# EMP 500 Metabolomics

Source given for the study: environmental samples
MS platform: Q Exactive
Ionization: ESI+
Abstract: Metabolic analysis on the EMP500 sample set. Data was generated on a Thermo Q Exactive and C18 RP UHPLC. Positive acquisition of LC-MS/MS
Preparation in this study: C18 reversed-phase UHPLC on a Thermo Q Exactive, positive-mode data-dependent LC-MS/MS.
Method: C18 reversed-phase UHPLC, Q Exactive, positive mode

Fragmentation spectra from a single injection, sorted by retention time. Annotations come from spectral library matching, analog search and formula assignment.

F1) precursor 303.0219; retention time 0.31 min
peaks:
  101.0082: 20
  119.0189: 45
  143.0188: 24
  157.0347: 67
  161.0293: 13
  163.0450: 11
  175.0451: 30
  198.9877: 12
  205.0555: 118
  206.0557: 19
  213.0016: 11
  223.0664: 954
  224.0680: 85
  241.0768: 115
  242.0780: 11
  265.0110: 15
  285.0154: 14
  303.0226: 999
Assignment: No confident match or formula.

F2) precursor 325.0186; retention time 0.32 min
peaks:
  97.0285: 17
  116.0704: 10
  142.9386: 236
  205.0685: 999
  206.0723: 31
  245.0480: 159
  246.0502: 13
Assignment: Unassigned.

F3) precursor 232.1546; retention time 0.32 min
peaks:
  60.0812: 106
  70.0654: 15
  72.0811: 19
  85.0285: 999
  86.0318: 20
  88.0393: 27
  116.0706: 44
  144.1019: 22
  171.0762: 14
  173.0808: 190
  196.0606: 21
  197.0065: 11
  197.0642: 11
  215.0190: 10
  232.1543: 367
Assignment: Level 3: CAR 4:0 | C11H21NO4 | [M+H]+.
Fragment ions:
- 60.0812 C3H10N+
- 85.0285 C4H5O2+
- 116.0706 C5H10NO2+
- 173.0808 C8H13O4+ loss of C3H9N
- 232.1543 precursor

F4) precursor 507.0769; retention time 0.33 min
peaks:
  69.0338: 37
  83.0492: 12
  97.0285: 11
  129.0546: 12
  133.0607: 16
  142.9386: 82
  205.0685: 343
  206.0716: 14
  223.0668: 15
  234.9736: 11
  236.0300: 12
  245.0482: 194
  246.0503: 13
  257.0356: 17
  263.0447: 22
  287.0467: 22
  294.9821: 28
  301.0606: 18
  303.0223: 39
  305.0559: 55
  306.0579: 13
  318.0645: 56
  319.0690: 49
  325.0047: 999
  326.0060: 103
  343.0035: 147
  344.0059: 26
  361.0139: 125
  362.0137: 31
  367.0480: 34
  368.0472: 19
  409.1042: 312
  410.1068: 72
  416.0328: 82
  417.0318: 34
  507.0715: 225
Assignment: Unknown.

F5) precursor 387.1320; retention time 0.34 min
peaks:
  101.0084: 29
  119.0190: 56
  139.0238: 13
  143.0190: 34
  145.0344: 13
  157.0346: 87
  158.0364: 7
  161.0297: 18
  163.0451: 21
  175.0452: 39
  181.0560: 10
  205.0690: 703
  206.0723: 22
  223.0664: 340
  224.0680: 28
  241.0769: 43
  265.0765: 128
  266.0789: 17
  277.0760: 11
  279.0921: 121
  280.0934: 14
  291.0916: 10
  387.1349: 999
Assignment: Unassigned.

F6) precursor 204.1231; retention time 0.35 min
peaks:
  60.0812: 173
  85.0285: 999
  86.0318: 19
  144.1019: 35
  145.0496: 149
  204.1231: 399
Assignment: Composition C9H18NO4+; not identified further. Likely class: Carboxylic acids and derivatives. (p = 1.00).
Fragment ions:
- 60.0812 C3H10N+
- 85.0285 C4H5O2+
- 145.0496 C6H9O4+ loss of C3H9N
- 204.1231 precursor

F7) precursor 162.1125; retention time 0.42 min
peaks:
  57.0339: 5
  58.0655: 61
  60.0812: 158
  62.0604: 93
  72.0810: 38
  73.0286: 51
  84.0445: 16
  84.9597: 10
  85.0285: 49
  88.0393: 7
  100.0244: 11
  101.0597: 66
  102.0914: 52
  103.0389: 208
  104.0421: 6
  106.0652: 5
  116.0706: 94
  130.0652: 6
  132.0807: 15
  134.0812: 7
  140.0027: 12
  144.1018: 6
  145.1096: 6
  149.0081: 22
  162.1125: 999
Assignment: Composition C7H16NO3+; not identified further. (p = 1.00).
Fragment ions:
- 58.0655 C3H8N+
- 60.0812 C3H10N+
- 62.0604 C2H8NO+
- 72.0810 C4H10N+ loss of C3H6O3
- 73.0286 C3H5O2+ loss of C4H11NO
- 84.0445 C4H6NO+ loss of C3H10O2
- 85.0285 C4H5O2+ loss of C3H11NO
- 101.0597 C5H9O2+ loss of C2H7NO
- 102.0914 C5H12NO+ loss of C2H4O2
- 103.0389 C4H7O3+ loss of C3H9N
- 116.0706 C5H10NO2+ loss of C2H6O
- 162.1125 precursor

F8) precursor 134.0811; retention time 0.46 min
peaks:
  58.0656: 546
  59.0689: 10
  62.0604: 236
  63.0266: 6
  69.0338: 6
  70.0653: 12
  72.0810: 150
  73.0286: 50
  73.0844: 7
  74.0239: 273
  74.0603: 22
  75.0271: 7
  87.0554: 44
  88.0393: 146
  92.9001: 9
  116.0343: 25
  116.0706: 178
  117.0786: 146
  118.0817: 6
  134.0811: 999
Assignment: Composition C5H12NO3+; not identified further. (p = 1.00).
Fragment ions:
- 58.0656 C3H8N+ loss of C2H4O3
- 62.0604 C2H8NO+ loss of C3H4O2
- 72.0810 C4H10N+ loss of CH2O3
- 73.0286 C3H5O2+ loss of C2H7NO
- 74.0239 C2H4NO2+ loss of C3H8O
- 88.0393 C3H6NO2+ loss of C2H6O
- 116.0706 C5H10NO2+ loss of H2O
- 134.0811 precursor

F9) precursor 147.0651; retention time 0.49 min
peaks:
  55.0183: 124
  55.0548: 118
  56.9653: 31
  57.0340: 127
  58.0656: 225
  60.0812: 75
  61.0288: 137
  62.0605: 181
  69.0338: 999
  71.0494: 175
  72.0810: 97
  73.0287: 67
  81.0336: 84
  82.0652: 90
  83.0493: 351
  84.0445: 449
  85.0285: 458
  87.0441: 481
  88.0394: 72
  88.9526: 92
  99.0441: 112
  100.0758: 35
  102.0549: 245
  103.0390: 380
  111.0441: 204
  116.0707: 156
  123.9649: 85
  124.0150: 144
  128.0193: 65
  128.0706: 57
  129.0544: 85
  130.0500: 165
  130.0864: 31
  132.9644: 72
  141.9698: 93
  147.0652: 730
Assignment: Composition C6H11O4+; not identified further. May be an in-source fragment. (p = 1.00).
Fragment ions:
- 55.0183 C3H3O+ loss of C3H8O3
- 55.0548 C4H7+ loss of C2H4O4
- 57.0340 C3H5O+ loss of C3H6O3
- 61.0288 C2H5O2+ loss of C4H6O2
- 69.0338 C4H5O+ loss of C2H6O3
- 71.0494 C4H7O+ loss of C2H4O3
- 73.0287 C3H5O2+ loss of C3H6O2
- 81.0336 C5H5O+ loss of CH6O3
- 83.0493 C5H7O+ loss of CH2O2 + H2O
- 85.0285 C4H5O2+ loss of C2H6O2
- 87.0441 C4H7O2+ loss of C2H4O2
- 99.0441 C5H7O2+ loss of CH4O2
- 103.0390 C4H7O3+ loss of C2H4O
- 111.0441 C6H7O2+ loss of 2 H2O
- 129.0544 C6H9O3+ loss of H2O
- 147.0652 precursor

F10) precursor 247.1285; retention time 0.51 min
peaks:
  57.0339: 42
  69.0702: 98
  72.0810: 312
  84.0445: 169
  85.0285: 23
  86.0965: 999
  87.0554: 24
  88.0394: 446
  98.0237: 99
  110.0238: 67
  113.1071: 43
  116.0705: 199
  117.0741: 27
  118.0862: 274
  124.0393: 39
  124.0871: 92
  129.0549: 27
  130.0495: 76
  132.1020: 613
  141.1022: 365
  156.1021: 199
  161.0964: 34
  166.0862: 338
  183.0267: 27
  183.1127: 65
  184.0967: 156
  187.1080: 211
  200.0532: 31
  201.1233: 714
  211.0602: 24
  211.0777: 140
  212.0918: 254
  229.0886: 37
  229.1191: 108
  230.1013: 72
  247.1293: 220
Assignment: Tentative: aspartylleucine (C10H18N2O5, [M+H]+), CC(C)CC(NC(=O)C(N)CC(=O)O)C(=O)O, or a close isomer.
Fragment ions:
- 69.0702 C5H9+
- 72.0810 C4H10N+
- 84.0445 C4H6NO+
- 86.0965 C5H12N+
- 87.0554 C3H7N2O+
- 88.0394 C3H6NO2+
- 98.0237 C4H4NO2+
- 110.0238 C5H4NO2+
- 113.1071 C6H13N2+
- 116.0705 C5H10NO2+
- 124.0393 C6H6NO2+
- 132.1020 C6H14NO2+
- 141.1022 C7H13N2O+
- 156.1021 C8H14NO2+ loss of C2H5NO3
- 166.0862 C9H12NO2+ loss of CH7NO3
- 183.1127 C9H15N2O2+ loss of CH2O2 + H2O
- 184.0967 C9H14NO3+ loss of CH5NO2
- 187.1080 C8H15N2O3+ loss of C2H4O2
- 201.1233 C9H17N2O3+ loss of CH2O2
- 212.0918 C10H14NO4+ loss of H2O + NH3
- 229.1191 C10H17N2O4+ loss of H2O
- 247.1293 precursor

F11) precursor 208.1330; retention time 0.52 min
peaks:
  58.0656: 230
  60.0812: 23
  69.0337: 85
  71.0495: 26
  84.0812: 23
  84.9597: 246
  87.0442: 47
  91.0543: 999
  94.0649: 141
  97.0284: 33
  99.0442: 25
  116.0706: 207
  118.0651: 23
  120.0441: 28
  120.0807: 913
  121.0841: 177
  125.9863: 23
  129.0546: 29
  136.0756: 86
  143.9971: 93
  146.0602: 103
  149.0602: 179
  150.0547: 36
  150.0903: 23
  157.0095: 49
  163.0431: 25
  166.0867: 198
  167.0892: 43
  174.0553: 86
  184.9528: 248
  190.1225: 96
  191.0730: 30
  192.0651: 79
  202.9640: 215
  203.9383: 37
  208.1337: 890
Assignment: Composition C12H18NO2+; not identified further. (p = 1.00).
Fragment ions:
- 58.0656 C3H8N+
- 69.0337 C4H5O+
- 87.0442 C4H7O2+
- 91.0543 C7H7+
- 94.0649 C6H8N+
- 116.0706 C5H10NO2+ loss of C7H8
- 120.0807 C8H10N+ loss of C4H8O2
- 136.0756 C8H10NO+ loss of C4H8O
- 146.0602 C9H8NO+ loss of C3H10O
- 149.0602 C9H9O2+ loss of C3H9N
- 166.0867 C9H12NO2+ loss of C3H6
- 190.1225 C12H16NO+ loss of H2O
- 208.1337 precursor

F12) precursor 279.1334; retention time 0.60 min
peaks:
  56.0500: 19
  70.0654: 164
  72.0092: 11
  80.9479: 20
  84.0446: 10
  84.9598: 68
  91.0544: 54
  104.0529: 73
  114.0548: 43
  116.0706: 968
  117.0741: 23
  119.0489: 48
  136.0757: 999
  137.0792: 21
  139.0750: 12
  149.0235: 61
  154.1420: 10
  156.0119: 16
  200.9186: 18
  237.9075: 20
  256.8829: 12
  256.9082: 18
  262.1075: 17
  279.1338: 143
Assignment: Putatively tyrosyl-proline (C14H18N2O4, [M+H]+): NC(Cc1ccc(O)cc1)C(=O)N1CCCC1C(=O)O.
Fragment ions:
- 70.0654 C4H8N+ pyrrolinium (proline/pyrrolidine immonium)
- 91.0544 C7H7+ benzyl/tropylium
- 114.0548 C5H8NO2+ from *N1CCCC1C(=O)O
- 116.0706 C5H10NO2+ from *N1CCCC1C(=O)O
- 119.0489 C8H7O+
- 136.0757 C8H10NO+ tyrosine immonium
- 149.0235 C8H5O3+
- 262.1075 C14H16NO4+ loss of NH3
- 279.1338 precursor

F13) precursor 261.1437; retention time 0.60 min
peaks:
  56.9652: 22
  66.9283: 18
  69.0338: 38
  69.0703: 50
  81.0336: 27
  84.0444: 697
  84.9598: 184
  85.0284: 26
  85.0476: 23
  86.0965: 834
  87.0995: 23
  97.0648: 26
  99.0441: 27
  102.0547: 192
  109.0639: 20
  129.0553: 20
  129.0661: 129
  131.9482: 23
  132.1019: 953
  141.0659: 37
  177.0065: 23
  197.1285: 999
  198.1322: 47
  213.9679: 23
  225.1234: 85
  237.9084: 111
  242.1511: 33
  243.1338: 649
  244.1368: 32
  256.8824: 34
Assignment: Ion C11H21N2O5+, likely [M+H]+ of C11H20N2O5; structure open. Likely class: Carboxylic acids and derivatives. (p = 0.97).
Candidates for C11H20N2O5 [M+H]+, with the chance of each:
- glutamylisoleucine, CCC(C)C(NC(=O)C(N)CCC(=O)O)C(=O)O (43%)
- Glu-Leu, CC(C)CC(NC(=O)C(N)CCC(=O)O)C(=O)O (3%)
- gamma-Glu-Ile, CCC(C)C(NC(=O)CCC(N)C(=O)O)C(=O)O (3%)
- something else (51%)
Fragment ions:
- 69.0703 C5H9+
- 84.0444 C4H6NO+
- 86.0965 C5H12N+
- 102.0547 C4H8NO2+
- 129.0661 C5H9N2O2+
- 132.1019 C6H14NO2+
- 197.1285 C10H17N2O2+ loss of CH2O2 + H2O
- 225.1234 C11H17N2O3+ loss of 2 H2O
- 243.1338 C11H19N2O4+ loss of H2O

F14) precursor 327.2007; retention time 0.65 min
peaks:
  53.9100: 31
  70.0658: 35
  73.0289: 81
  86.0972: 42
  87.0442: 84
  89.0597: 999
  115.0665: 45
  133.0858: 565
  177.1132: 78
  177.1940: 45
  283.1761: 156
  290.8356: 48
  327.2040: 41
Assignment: C14H30O8, seen as [M+H]+; assigned to heptaethylene glycol, OCCOCCOCCOCCOCCOCCOCCO. Likely class: Organooxygen compounds. (p = 0.99).
Candidates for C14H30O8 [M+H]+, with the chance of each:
- heptaethylene glycol, OCCOCCOCCOCCOCCOCCOCCO (99%)
- something else (1%)
Fragment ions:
- 73.0289 C3H5O2+
- 87.0442 C4H7O2+
- 89.0597 C4H9O2+ from *CCOCCO
- 133.0858 C6H13O3+ from *CCOCCOCCO
- 283.1761 C12H27O7+ loss of C2H4O
- 327.2040 precursor

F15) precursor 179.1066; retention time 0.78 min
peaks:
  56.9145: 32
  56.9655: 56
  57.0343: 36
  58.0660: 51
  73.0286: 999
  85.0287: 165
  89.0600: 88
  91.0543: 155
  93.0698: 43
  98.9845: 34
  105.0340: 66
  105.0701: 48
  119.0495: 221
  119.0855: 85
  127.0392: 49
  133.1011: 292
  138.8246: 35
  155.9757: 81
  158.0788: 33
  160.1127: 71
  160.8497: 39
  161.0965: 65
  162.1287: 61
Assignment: Composition C11H15O2+; not identified further. (p = 1.00).
Fragment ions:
- 73.0286 C3H5O2+
- 85.0287 C4H5O2+ loss of C7H10
- 91.0543 C7H7+ loss of C4H8O2
- 93.0698 C7H9+ loss of C4H6O2
- 105.0340 C7H5O+ loss of C4H10O
- 105.0701 C8H9+ loss of C3H6O2
- 119.0495 C8H7O+ loss of C3H8O
- 119.0855 C9H11+ loss of C2H4O2
- 133.1011 C10H13+ loss of CH2O2
- 161.0965 C11H13O+ loss of H2O

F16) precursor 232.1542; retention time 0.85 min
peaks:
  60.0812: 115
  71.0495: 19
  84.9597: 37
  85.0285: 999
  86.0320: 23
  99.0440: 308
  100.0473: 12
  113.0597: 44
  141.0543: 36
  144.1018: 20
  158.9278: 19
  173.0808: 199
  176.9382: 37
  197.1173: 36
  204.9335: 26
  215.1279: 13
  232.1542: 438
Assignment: CAR 4:0, C11H21NO4, [M+H]+; acylcarnitine by its class-specific fragments.
Fragment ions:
- 60.0812 C3H10N+
- 85.0285 C4H5O2+
- 99.0440 C5H7O2+
- 113.0597 C6H9O2+
- 173.0808 C8H13O4+ loss of C3H9N
- 232.1542 precursor

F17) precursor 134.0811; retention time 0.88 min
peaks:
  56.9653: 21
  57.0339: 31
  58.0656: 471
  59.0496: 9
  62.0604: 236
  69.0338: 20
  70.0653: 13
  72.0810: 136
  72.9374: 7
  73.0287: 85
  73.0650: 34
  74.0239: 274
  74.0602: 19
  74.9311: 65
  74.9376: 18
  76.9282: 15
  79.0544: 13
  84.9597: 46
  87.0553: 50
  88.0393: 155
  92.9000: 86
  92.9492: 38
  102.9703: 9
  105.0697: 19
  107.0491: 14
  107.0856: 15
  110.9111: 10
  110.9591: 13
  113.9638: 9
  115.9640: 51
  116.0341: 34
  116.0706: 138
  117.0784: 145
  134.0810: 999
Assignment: Composition C5H12NO3+; not identified further. (p = 1.00).
Fragment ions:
- 57.0339 C3H5O+ loss of C2H7NO2
- 58.0656 C3H8N+ loss of C2H4O3
- 62.0604 C2H8NO+ loss of C3H4O2
- 69.0338 C4H5O+ loss of CH7NO2
- 72.0810 C4H10N+ loss of CH2O3
- 73.0287 C3H5O2+ loss of C2H7NO
- 73.0650 C4H9O+ loss of CH3NO2
- 74.0239 C2H4NO2+ loss of C3H8O
- 74.0602 C3H8NO+ loss of C2H4O2
- 88.0393 C3H6NO2+ loss of C2H6O
- 116.0706 C5H10NO2+ loss of H2O
- 134.0810 precursor

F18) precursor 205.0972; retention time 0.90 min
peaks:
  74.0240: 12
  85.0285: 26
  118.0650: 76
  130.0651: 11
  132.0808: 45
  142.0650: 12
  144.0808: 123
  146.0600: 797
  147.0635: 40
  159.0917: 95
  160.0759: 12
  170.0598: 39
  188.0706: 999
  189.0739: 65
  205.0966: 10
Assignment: C11H12N2O2, seen as [M+H]+. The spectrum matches Tryptophan, NC(Cc1c[nH]c2ccccc12)C(=O)O (MSI level 2). The isomer O=C(O)CNCc1c[nH]c2ccccc12 fits about as well.
Fragment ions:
- 74.0240 C2H4NO2+
- 118.0650 C8H8N+ loss of C3H5NO2
- 130.0651 C9H8N+ loss of C2H5NO2
- 132.0808 C9H10N+ loss of C2H3NO2
- 142.0650 C10H8N+ loss of CH5NO2
- 144.0808 C10H10N+ loss of CH3NO2
- 146.0600 C9H8NO+ loss of C2H5NO
- 159.0917 C10H11N2+ loss of CH2O2
- 160.0759 C10H10NO+ loss of CH3NO
- 170.0598 C11H8NO+ loss of H2O + NH3
- 188.0706 C11H10NO2+ loss of NH3
- 205.0966 precursor
